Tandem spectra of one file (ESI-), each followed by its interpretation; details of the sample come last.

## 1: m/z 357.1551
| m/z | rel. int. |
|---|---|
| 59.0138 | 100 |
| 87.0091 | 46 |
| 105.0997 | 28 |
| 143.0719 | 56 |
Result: Composition C17H25O8-; not identified further. Eluted at 606 s. CE 30.
Peak assignments: 59.0138: C2H3O2- | 87.0091: C3H3O3- | 143.0719: C7H11O3-

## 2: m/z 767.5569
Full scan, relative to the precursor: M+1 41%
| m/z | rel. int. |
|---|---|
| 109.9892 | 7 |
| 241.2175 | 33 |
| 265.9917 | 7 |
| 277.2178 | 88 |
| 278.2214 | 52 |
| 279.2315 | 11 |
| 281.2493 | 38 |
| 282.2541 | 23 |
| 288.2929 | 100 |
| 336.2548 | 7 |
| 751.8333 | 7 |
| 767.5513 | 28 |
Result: Unassigned. Eluted at 607 s. CE 30.

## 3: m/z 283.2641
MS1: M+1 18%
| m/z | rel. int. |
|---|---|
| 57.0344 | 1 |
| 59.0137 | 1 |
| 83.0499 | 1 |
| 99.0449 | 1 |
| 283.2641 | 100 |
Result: Composition C18H35O2-; not identified further. Possibly formed in the source. Eluted at 608 s. CE 30.
Peak assignments: 57.0344: C3H5O- | 59.0137: C2H3O2- | 83.0499: C5H7O- | 99.0449: C5H7O2- | 283.2641: C18H35O2- precursor

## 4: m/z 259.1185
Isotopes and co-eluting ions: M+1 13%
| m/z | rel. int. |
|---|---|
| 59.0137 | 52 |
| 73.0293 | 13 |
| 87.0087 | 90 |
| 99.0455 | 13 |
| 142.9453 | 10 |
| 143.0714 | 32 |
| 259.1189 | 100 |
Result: Composition C12H19O6-; not identified further. Eluted at 608 s. CE 30.
Peak assignments: 59.0137: C2H3O2- | 73.0293: C3H5O2- | 87.0087: C3H3O3- | 99.0455: C5H7O2- | 143.0714: C7H11O3- | 259.1189: C12H19O6- precursor

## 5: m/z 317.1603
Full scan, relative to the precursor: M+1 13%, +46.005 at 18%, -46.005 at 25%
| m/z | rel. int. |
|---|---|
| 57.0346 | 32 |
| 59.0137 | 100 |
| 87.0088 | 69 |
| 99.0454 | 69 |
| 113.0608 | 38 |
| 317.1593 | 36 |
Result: Composition C15H25O7-; not identified further. Eluted at 608 s. CE 30.
Peak assignments: 57.0346: C3H5O- | 59.0137: C2H3O2- | 87.0088: C3H3O3- | 99.0454: C5H7O2- | 113.0608: C6H9O2- | 317.1593: C15H25O7- precursor

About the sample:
Species: Caenorhabditis elegans
Mass spectrometer: Thermo Orbitrap ID-X Tribrid
Preparation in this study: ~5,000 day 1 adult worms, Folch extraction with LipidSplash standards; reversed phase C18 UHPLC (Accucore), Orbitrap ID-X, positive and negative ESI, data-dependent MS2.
Sample metadata: time: day 1 adult; genotype: osm-8(dr170) mutant; medium: NGM plates with OP50, 51 mM NaCl; method: negative mode lipidomics, C18; material: whole worms (day 1 adults)
Dataset: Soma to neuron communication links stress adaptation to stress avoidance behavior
